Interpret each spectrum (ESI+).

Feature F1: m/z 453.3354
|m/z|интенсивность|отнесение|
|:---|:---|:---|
|95.086|23.2|C7H11+|
|147.117|21.8|C11H15+|
|163.148|34.8|C12H19+|
|173.132|21.0|C13H17+|
|175.148|20.7|C13H19+|
|177.163|28.6|C13H21+|
|187.148|59.8|C14H19+|
|189.163|24.7||
|201.164|52.6|C15H21+|
|203.143|68.4|C14H19O+|
|217.159|17.6|C15H21O+|
|253.195|17.6|C19H25+|
|255.211|15.5|C19H27+|
|311.236|16.0|C22H31O+|
|393.314|18.8||
|421.308|17.0||
|435.328|56.9|C30H43O2+ (loss of H2O)|
|453.339|100.0|C30H45O3+ (precursor)|
What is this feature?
Composition C30H45O3+; not identified further. Class: Prenol lipids. (p = 1.00). It comes off at 372 s.

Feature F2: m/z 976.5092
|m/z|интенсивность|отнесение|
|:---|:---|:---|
|85.029|7.5|C4H5O2+|
|97.029|8.1|C5H5O2+|
|141.018|10.2|C6H5O4+|
|145.049|6.6|C6H9O4+|
|163.060|10.9|C6H11O5+|
|175.147|4.4||
|187.148|7.0|C14H19+|
|201.163|5.2||
|203.143|27.7|C14H19O+|
|235.168|5.2|C15H23O2+|
|393.315|6.3|C28H41O+|
|411.325|12.3|C28H43O2+|
|421.309|6.1|C29H41O2+|
|429.335|7.2|C28H45O3+|
|435.326|36.8|C30H43O2+|
|453.272|5.0||
|453.335|100.0|C30H45O3+|
|471.346|8.8|C30H47O4+|
What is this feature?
C47H78NO20+; most likely C47H74O20 as [M+NH4]+. No structure assigned. (p = 0.98). It comes off at 373 s.

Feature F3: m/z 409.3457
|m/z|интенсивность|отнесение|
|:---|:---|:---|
|95.086|8.6|C7H11+|
|135.117|4.5|C10H15+|
|149.132|4.6|C11H17+|
|163.148|15.8|C12H19+|
|175.148|4.2|C13H19+|
|177.163|14.0|C13H21+|
|187.148|10.2|C14H19+|
|189.163|12.7|C14H21+|
|201.163|13.6|C15H21+|
|203.179|5.9|C15H23+|
|217.194|4.3||
|229.195|5.5|C17H25+|
|253.194|4.6|C19H25+|
|255.210|9.9|C19H27+|
|257.226|13.2|C19H29+|
|269.226|15.1|C20H29+|
|391.335|12.3|C29H43+ (loss of H2O)|
|409.346|100.0|C29H45O+ (precursor)|
Which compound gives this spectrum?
Composition C29H45O+; not identified further. (p = 1.00). It comes off at 373 s.

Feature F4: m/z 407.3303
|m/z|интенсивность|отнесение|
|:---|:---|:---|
|95.086|83.2|C7H11+|
|109.101|3.9|C8H13+|
|135.117|3.7|C10H15+|
|187.148|3.4|C14H19+|
|189.163|6.0|C14H21+|
|201.163|5.7|C15H21+|
|203.143|9.6|C14H19O+|
|203.179|6.7|C15H23+|
|217.158|9.2|C15H21O+|
|257.190|4.4|C18H25O+|
|313.252|21.9|C22H33O+ (loss of C7H10)|
|389.320|9.7|C29H41+ (loss of H2O)|
|407.330|100.0|C29H43O+ (precursor)|
What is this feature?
Composition C29H43O+; not identified further. May be an in-source fragment. (p = 0.99). It comes off at 374 s.

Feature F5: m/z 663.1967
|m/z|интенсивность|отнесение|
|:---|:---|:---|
|61.029|7.8|C2H5O2+|
|85.029|36.2|C4H5O2+|
|91.039|33.0|C3H7O3+|
|97.029|19.7|C5H5O2+|
|127.039|38.0|C6H7O3+|
|141.018|59.0|C6H5O4+|
|145.049|61.8|C6H9O4+|
|159.029|14.3|C6H7O5+|
|163.060|100.0|C6H11O5+|
|177.039|4.8|C6H9O6+|
|339.092|4.5|C12H19O11+|
What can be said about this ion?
Composition C24H39O21+; not identified further. Class: Organooxygen compounds. (p = 0.98). It comes off at 374 s.

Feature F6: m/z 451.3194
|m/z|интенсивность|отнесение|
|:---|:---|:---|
|95.086|40.6|C7H11+|
|107.086|13.2|C8H11+|
|121.101|9.8|C9H13+|
|135.116|14.2|C10H15+|
|185.132|12.3|C14H17+|
|187.148|21.6|C14H19+|
|189.128|10.8|C13H17O+|
|199.148|12.7|C15H19+|
|201.164|10.1|C15H21+|
|203.143|100.0|C14H19O+|
|215.143|20.2|C15H19O+|
|251.179|21.1|C19H23+|
|373.289|9.3|C28H37+ (loss of C2H6O3)|
|391.298|38.6||
|401.283|8.9|C29H37O+ (loss of CH6O2)|
|419.295|36.6|C29H39O2+ (loss of CH4O)|
|433.309|22.5|C30H41O2+ (loss of H2O)|
|451.324|88.5|C30H43O3+ (precursor)|
What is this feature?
Composition C30H43O3+; not identified further. May be an in-source fragment. (p = 0.99). It comes off at 375 s.

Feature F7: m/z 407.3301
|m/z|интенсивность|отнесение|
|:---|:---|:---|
|95.086|72.8|C7H11+|
|109.101|3.1|C8H13+|
|123.117|2.9|C9H15+|
|135.116|3.2|C10H15+|
|187.148|3.2|C14H19+|
|189.163|5.8|C14H21+|
|191.179|3.3|C14H23+|
|201.163|5.5|C15H21+|
|203.143|9.6|C14H19O+|
|203.179|6.4|C15H23+|
|217.158|8.9|C15H21O+|
|255.174|3.7|C18H23O+|
|257.189|5.1|C18H25O+|
|313.252|20.7|C22H33O+ (loss of C7H10)|
|389.319|9.8|C29H41+ (loss of H2O)|
|407.330|100.0|C29H43O+ (precursor)|
Which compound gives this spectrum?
Composition C29H43O+; not identified further. (p = 0.99). It comes off at 375 s.

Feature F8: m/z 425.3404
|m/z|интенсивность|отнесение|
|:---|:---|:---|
|95.086|60.3|C7H11+|
|109.101|6.8|C8H13+|
|121.101|5.2|C9H13+|
|135.117|9.4|C10H15+|
|137.132|7.0|C10H17+|
|149.132|6.8|C11H17+|
|175.148|7.7|C13H19+|
|187.148|5.4|C14H19+|
|189.163|22.7|C14H21+|
|191.179|30.4|C14H23+|
|201.163|8.1|C15H21+|
|203.143|10.9|C14H19O+|
|203.179|9.4|C15H23+|
|217.158|15.8|C15H21O+|
|233.154|7.7|C15H21O2+|
|313.252|16.0|C22H33O+|
|407.330|100.0|C29H43O+ (loss of H2O)|
|425.340|67.3|C29H45O2+ (precursor)|
Which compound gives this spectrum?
Composition C29H45O2+; not identified further. (p = 1.00). It comes off at 375 s.

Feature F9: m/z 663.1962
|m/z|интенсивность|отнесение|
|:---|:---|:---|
|61.029|7.3|C2H5O2+|
|85.029|34.6|C4H5O2+|
|91.039|28.8|C3H7O3+|
|97.029|23.7|C5H5O2+|
|103.039|4.1|C4H7O3+|
|127.039|38.2|C6H7O3+|
|141.018|53.3|C6H5O4+|
|145.049|52.9|C6H9O4+|
|159.029|15.6|C6H7O5+|
|163.060|100.0|C6H11O5+|
|177.040|4.7|C6H9O6+|
|321.082|5.7|C12H17O10+|
|339.093|4.3|C12H19O11+|
What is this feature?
Composition C24H39O21+; not identified further. Class: Organooxygen compounds. (p = 0.98). It comes off at 375 s.

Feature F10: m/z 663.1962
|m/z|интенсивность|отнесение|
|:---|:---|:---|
|61.029|7.2|C2H5O2+|
|85.029|39.9|C4H5O2+|
|91.039|33.3|C3H7O3+|
|97.029|18.1|C5H5O2+|
|103.039|4.3|C4H7O3+|
|127.039|43.0|C6H7O3+|
|141.018|63.2|C6H5O4+|
|145.049|54.3|C6H9O4+|
|159.028|17.2|C6H7O5+|
|163.060|100.0|C6H11O5+|
|177.039|6.5|C6H9O6+|
|339.092|5.7|C12H19O11+|
What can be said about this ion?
Composition C24H39O21+; not identified further. Class: Organooxygen compounds. (p = 0.98). It comes off at 376 s.

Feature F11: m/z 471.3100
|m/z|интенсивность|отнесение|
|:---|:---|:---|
|95.086|5.8|C7H11+|
|107.086|4.6|C8H11+|
|121.101|4.3|C9H13+|
|161.095|4.0|C11H13O+|
|161.132|4.4|C12H17+|
|171.116|5.4||
|187.111|6.5||
|187.148|4.1|C14H19+|
|189.127|12.5|C13H17O+|
|203.143|4.4|C14H19O+|
|217.122|11.5|C14H17O2+|
|219.138|4.9|C14H19O2+|
|233.116|13.0||
|247.169|7.1|C16H23O2+|
|407.294|6.5|C28H39O2+ (loss of CH2O2 + H2O)|
|435.286|19.8||
|453.299|66.8|C29H41O4+ (loss of H2O)|
|471.309|100.0|C29H43O5+ (precursor)|
What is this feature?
Composition C29H43O5+; not identified further. (p = 0.98). It comes off at 377 s.

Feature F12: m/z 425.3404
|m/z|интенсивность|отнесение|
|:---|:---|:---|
|95.086|59.7|C7H11+|
|109.101|5.6|C8H13+|
|121.101|5.5|C9H13+|
|135.116|7.2|C10H15+|
|137.133|5.4|C10H17+|
|149.132|5.4|C11H17+|
|175.148|6.9|C13H19+|
|187.148|4.6|C14H19+|
|189.163|27.8|C14H21+|
|191.179|34.8|C14H23+|
|201.164|6.7|C15H21+|
|203.143|12.8|C14H19O+|
|203.179|10.0|C15H23+|
|217.158|18.3|C15H21O+|
|233.153|7.5|C15H21O2+|
|313.252|18.8|C22H33O+|
|407.330|100.0|C29H43O+ (loss of H2O)|
|425.340|51.2|C29H45O2+ (precursor)|
What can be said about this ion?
Composition C29H45O2+; not identified further. (p = 1.00). It comes off at 377 s.

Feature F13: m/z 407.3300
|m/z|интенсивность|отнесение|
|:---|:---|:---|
|86.097|6.1||
|95.086|68.2|C7H11+|
|109.101|3.6|C8H13+|
|123.117|3.1|C9H15+|
|132.102|7.3||
|135.117|3.8|C10H15+|
|187.148|3.7|C14H19+|
|189.163|6.6|C14H21+|
|201.163|6.8|C15H21+|
|203.143|9.4|C14H19O+|
|203.179|6.5|C15H23+|
|217.158|7.8|C15H21O+|
|255.174|3.9|C18H23O+|
|257.189|3.4|C18H25O+|
|271.205|3.4|C19H27O+|
|313.252|21.5|C22H33O+ (loss of C7H10)|
|389.319|10.2|C29H41+ (loss of H2O)|
|407.330|100.0|C29H43O+ (precursor)|
What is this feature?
Composition C29H43O+; not identified further. (p = 0.99). It comes off at 378 s.

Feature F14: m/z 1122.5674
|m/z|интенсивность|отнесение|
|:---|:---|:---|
|85.029|36.4|C4H5O2+|
|91.039|10.8|C3H7O3+|
|95.086|7.6|C7H11+|
|97.029|11.2|C5H5O2+|
|127.039|31.7|C6H7O3+|
|141.018|40.3|C6H5O4+|
|145.049|67.4|C6H9O4+|
|159.029|16.2|C6H7O5+|
|163.060|100.0|C6H11O5+|
|191.179|5.4|C14H23+|
|303.070|4.4||
|321.080|28.0||
|325.112|6.7|C12H21O10+|
|339.092|13.3|C12H19O11+|
|407.330|43.8|C29H43O+|
|425.340|19.4|C29H45O2+|
Identity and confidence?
Composition C53H88NO24+; not identified further. Class: Organooxygen compounds. (p = 0.99). It comes off at 378 s.

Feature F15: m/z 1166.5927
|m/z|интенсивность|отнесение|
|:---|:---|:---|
|97.028|4.3|C5H5O2+|
|127.039|15.9|C6H7O3+|
|133.050|4.6|C5H9O4+|
|145.049|8.6|C6H9O4+|
|163.060|8.7|C6H11O5+|
|187.060|20.4|C8H11O5+|
|205.070|100.0|C8H13O6+|
|243.144|4.3||
|358.770|4.5||
|363.091|5.0|C14H19O11+|
|391.336|21.1|C29H43+|
|409.345|60.4|C29H45O+|
Identity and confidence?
C55H92NO25+; most likely C55H88O25 as [M+NH4]+. No structure assigned. (p = 0.96). It comes off at 378 s.

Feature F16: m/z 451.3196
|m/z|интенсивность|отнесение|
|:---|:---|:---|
|95.086|25.9|C7H11+|
|187.148|16.6|C14H19+|
|189.127|8.0|C13H17O+|
|197.132|14.4|C15H17+|
|199.148|9.9|C15H19+|
|201.128|13.3|C14H17O+|
|201.164|8.1|C15H21+|
|203.143|60.6|C14H19O+|
|215.143|12.4|C15H19O+|
|217.158|9.1|C15H21O+|
|279.211|9.6|C21H27+|
|309.223|8.0|C22H29O+|
|337.380|9.2||
|337.412|8.4||
|391.298|19.4|C28H39O+ (loss of C2H4O2)|
|419.295|15.0|C29H39O2+ (loss of CH4O)|
|433.311|25.9|C30H41O2+ (loss of H2O)|
|451.321|100.0|C30H43O3+ (precursor)|
What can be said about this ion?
Composition C30H43O3+; not identified further. May be an in-source fragment. (p = 0.99). It comes off at 378 s.

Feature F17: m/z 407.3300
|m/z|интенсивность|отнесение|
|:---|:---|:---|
|95.086|69.1|C7H11+|
|109.101|2.9|C8H13+|
|123.117|3.4|C9H15+|
|135.117|4.3|C10H15+|
|187.148|3.3|C14H19+|
|189.163|5.8|C14H21+|
|191.179|3.6|C14H23+|
|201.163|6.7|C15H21+|
|203.142|8.9|C14H19O+|
|203.179|6.4|C15H23+|
|217.158|8.1|C15H21O+|
|229.194|2.8|C17H25+|
|255.173|2.8|C18H23O+|
|257.190|4.1|C18H25O+|
|271.205|2.9|C19H27O+|
|313.252|21.4|C22H33O+ (loss of C7H10)|
|389.319|11.7|C29H41+ (loss of H2O)|
|407.330|100.0|C29H43O+ (precursor)|
Identity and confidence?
Composition C29H43O+; not identified further. (p = 0.99). It comes off at 379 s.

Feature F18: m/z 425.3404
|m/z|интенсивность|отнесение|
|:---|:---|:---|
|95.086|55.9|C7H11+|
|109.101|4.7|C8H13+|
|119.085|4.1|C9H11+|
|121.101|6.1|C9H13+|
|135.117|7.3|C10H15+|
|149.132|5.6|C11H17+|
|175.148|7.1|C13H19+|
|189.163|22.9|C14H21+|
|191.179|28.7|C14H23+|
|201.163|7.3|C15H21+|
|203.143|10.6|C14H19O+|
|203.179|9.4|C15H23+|
|217.158|15.5|C15H21O+|
|233.153|7.5|C15H21O2+|
|313.252|18.0|C22H33O+|
|389.320|4.1|C29H41+ (loss of 2 H2O)|
|407.330|100.0|C29H43O+ (loss of H2O)|
|425.340|46.9|C29H45O2+ (precursor)|
What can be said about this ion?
Composition C29H45O2+; not identified further. (p = 1.00). It comes off at 379 s.

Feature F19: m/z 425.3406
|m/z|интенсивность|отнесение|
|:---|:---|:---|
|95.086|54.9|C7H11+|
|109.101|4.8|C8H13+|
|121.101|5.0|C9H13+|
|135.117|7.4|C10H15+|
|149.132|5.3|C11H17+|
|175.148|4.8|C13H19+|
|187.148|5.7|C14H19+|
|189.163|21.8|C14H21+|
|191.179|29.0|C14H23+|
|201.163|8.6|C15H21+|
|203.143|8.9|C14H19O+|
|203.178|10.7||
|217.158|14.5|C15H21O+|
|233.152|6.8||
|313.252|15.2|C22H33O+|
|389.318|6.3||
|407.330|100.0|C29H43O+ (loss of H2O)|
|425.340|62.2|C29H45O2+ (precursor)|
Annotation?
Composition C29H45O2+; not identified further. (p = 1.00). It comes off at 380 s.

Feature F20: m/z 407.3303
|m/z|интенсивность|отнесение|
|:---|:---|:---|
|95.086|65.2|C7H11+|
|109.101|3.3|C8H13+|
|135.117|3.5|C10H15+|
|137.132|3.4|C10H17+|
|149.132|3.1|C11H17+|
|187.148|3.3|C14H19+|
|189.163|6.5|C14H21+|
|191.179|3.1|C14H23+|
|201.164|6.2|C15H21+|
|203.143|7.5|C14H19O+|
|203.179|6.8|C15H23+|
|217.158|8.1|C15H21O+|
|229.195|2.8|C17H25+|
|257.189|3.1|C18H25O+|
|271.204|3.0||
|313.252|19.2|C22H33O+ (loss of C7H10)|
|389.319|10.5|C29H41+ (loss of H2O)|
|407.330|100.0|C29H43O+ (precursor)|
Identity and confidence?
Composition C29H43O+; not identified further. (p = 0.99). It comes off at 380 s.

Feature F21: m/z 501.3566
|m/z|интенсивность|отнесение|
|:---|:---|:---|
|109.101|8.8|C8H13+|
|141.018|10.3|C6H5O4+|
|163.060|9.0|C6H11O5+|
|175.148|76.1|C13H19+|
|187.148|11.3|C14H19+|
|189.163|10.5|C14H21+|
|201.163|14.3|C15H21+|
|203.143|54.4|C14H19O+|
|203.179|9.8||
|213.163|9.2|C16H21+|
|217.158|22.3|C15H21O+|
|231.173|13.0||
|235.169|100.0|C15H23O2+|
|249.185|13.8|C16H25O2+|
|393.315|13.4|C28H41O+|
|405.316|14.0|C29H41O+ (loss of C2H8O4)|
|411.326|10.6|C28H43O2+ (loss of C3H6O3)|
|423.324|11.1||
What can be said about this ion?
Composition C31H49O5+; not identified further. (p = 0.99). It comes off at 381 s.

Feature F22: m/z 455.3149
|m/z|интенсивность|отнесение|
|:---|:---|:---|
|83.086|9.0|C6H11+|
|95.086|11.4|C7H11+|
|97.101|23.8|C7H13+|
|143.107|11.8|C8H15O2+|
|199.112|8.0|C14H15O+|
|201.127|38.4|C14H17O+|
|203.143|8.7|C14H19O+|
|219.137|15.9|C14H19O2+|
|227.142|10.6|C16H19O+|
|241.159|14.3|C17H21O+|
|249.163|12.7||
|267.174|11.5|C19H23O+|
|295.205|21.5|C21H27O+|
|313.216|7.7|C21H29O2+|
|367.227|8.6|C24H31O3+ (loss of C5H12O)|
|419.293|36.2|C29H39O2+ (loss of 2 H2O)|
|437.304|87.4|C29H41O3+ (loss of H2O)|
|455.314|100.0|C29H43O4+ (precursor)|
Annotation?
Composition C29H43O4+; not identified further. (p = 0.96). It comes off at 381 s.

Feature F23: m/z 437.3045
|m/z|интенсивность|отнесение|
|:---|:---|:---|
|83.086|4.0|C6H11+|
|95.086|5.6|C7H11+|
|97.101|7.9|C7H13+|
|183.116|5.3|C14H15+|
|187.111|4.5|C13H15O+|
|199.111|6.5|C14H15O+|
|201.127|28.1|C14H17O+|
|203.143|5.1|C14H19O+|
|213.127|3.8|C15H17O+|
|215.143|4.7|C15H19O+|
|227.142|4.7||
|241.158|8.3|C17H21O+|
|253.158|3.8||
|267.174|4.9|C19H23O+|
|295.205|5.4|C21H27O+|
|394.249|24.3|C26H34O3+•|
|419.294|14.6|C29H39O2+ (loss of H2O)|
|437.304|100.0|C29H41O3+ (precursor)|
Identity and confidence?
Composition C29H41O3+; not identified further. (p = 0.91). It comes off at 382 s.

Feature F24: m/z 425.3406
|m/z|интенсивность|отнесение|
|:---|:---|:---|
|95.086|61.3|C7H11+|
|109.101|6.6|C8H13+|
|121.101|5.8|C9H13+|
|135.117|9.7|C10H15+|
|149.132|7.0|C11H17+|
|175.148|7.0|C13H19+|
|187.148|5.7|C14H19+|
|189.163|28.4|C14H21+|
|191.179|36.6|C14H23+|
|201.164|7.4|C15H21+|
|203.143|12.3|C14H19O+|
|203.179|10.2|C15H23+|
|207.173|4.8||
|217.158|18.5|C15H21O+|
|233.153|8.0|C15H21O2+|
|313.252|17.4|C22H33O+|
|407.330|100.0|C29H43O+ (loss of H2O)|
|425.340|57.8|C29H45O2+ (precursor)|
Identity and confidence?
Composition C29H45O2+; not identified further. (p = 1.00). It comes off at 382 s.

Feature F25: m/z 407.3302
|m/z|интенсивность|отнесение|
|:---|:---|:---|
|95.086|73.6|C7H11+|
|109.101|3.4|C8H13+|
|135.117|4.1|C10H15+|
|149.132|3.1|C11H17+|
|187.148|3.7|C14H19+|
|189.163|7.5|C14H21+|
|191.179|3.5|C14H23+|
|201.163|6.4|C15H21+|
|203.143|9.8|C14H19O+|
|203.179|7.7|C15H23+|
|215.179|3.2|C16H23+|
|217.158|9.8|C15H21O+|
|255.174|4.1|C18H23O+|
|257.189|4.6|C18H25O+|
|271.205|3.1|C19H27O+|
|313.252|19.3|C22H33O+ (loss of C7H10)|
|389.319|10.7|C29H41+ (loss of H2O)|
|407.330|100.0|C29H43O+ (precursor)|
Identity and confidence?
Composition C29H43O+; not identified further. (p = 0.99). It comes off at 382 s.

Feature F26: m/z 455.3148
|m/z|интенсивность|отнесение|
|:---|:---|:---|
|97.101|17.8|C7H13+|
|107.086|7.2|C8H11+|
|109.101|7.0|C8H13+|
|121.101|8.2|C9H13+|
|199.111|10.0||
|201.127|29.1|C14H17O+|
|215.143|6.9|C15H19O+|
|219.138|14.1|C14H19O2+|
|241.158|10.6||
|249.163|13.0|C19H21+|
|253.158|7.8|C18H21O+|
|267.174|11.7|C19H23O+|
|295.206|12.2|C21H27O+|
|313.217|7.6|C21H29O2+|
|409.309|8.5|C28H41O2+ (loss of CH2O2)|
|419.293|30.5|C29H39O2+ (loss of 2 H2O)|
|437.304|92.0|C29H41O3+ (loss of H2O)|
|455.313|100.0|C29H43O4+ (precursor)|
Which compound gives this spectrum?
Composition C29H43O4+; not identified further. (p = 0.99). It comes off at 383 s.

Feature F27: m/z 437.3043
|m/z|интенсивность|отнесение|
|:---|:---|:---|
|83.086|7.3|C6H11+|
|97.102|7.1|C7H13+|
|109.101|5.0|C8H13+|
|143.106|5.4|C8H15O2+|
|143.879|3.6||
|147.117|4.8|C11H15+|
|187.112|6.5|C13H15O+|
|199.148|4.5|C15H19+|
|201.127|18.7|C14H17O+|
|213.127|5.3|C15H17O+|
|227.142|6.1||
|241.158|6.9|C17H21O+|
|249.162|4.1||
|253.160|5.3|C18H21O+|
|339.288|6.8||
|394.250|25.4|C26H34O3+•|
|419.293|12.5|C29H39O2+ (loss of H2O)|
|437.304|100.0|C29H41O3+ (precursor)|
What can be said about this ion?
Best ion formula, uncertain: C29H41O3+. (p = 0.81). It comes off at 383 s.

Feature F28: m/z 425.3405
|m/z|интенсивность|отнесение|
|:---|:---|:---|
|95.086|54.6|C7H11+|
|107.086|4.5|C8H11+|
|109.101|5.2|C8H13+|
|123.117|4.8|C9H15+|
|135.117|8.0|C10H15+|
|149.132|5.9|C11H17+|
|175.148|6.9|C13H19+|
|187.148|5.4|C14H19+|
|189.163|24.1|C14H21+|
|191.179|31.5|C14H23+|
|201.163|6.9|C15H21+|
|203.143|12.5|C14H19O+|
|203.179|9.7|C15H23+|
|217.158|16.2|C15H21O+|
|233.154|8.3|C15H21O2+|
|313.252|17.6|C22H33O+|
|407.330|100.0|C29H43O+ (loss of H2O)|
|425.340|66.3|C29H45O2+ (precursor)|
What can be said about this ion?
Composition C29H45O2+; not identified further. (p = 1.00). It comes off at 383 s.

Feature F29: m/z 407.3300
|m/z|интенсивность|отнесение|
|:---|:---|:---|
|95.086|68.8|C7H11+|
|109.101|3.2|C8H13+|
|135.117|2.9|C10H15+|
|189.127|2.8|C13H17O+|
|189.163|6.5|C14H21+|
|191.179|3.6|C14H23+|
|201.163|5.2|C15H21+|
|203.143|8.2|C14H19O+|
|203.179|7.2|C15H23+|
|217.158|9.2|C15H21O+|
|257.189|5.2|C18H25O+|
|313.252|19.1|C22H33O+ (loss of C7H10)|
|389.320|9.7|C29H41+ (loss of H2O)|
|407.330|100.0|C29H43O+ (precursor)|
What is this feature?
Composition C29H43O+; not identified further. (p = 0.99). It comes off at 383 s.

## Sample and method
Sample origin: Camellia japonica
Instrument: Orbitrap Fusion
Study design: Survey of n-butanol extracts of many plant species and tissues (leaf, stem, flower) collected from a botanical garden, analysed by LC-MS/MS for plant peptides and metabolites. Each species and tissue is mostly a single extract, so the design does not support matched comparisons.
Material: stem
Setting: botanical garden, adult live plants
Dataset: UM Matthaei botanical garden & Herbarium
Keywords: Plant peptides
MassIVE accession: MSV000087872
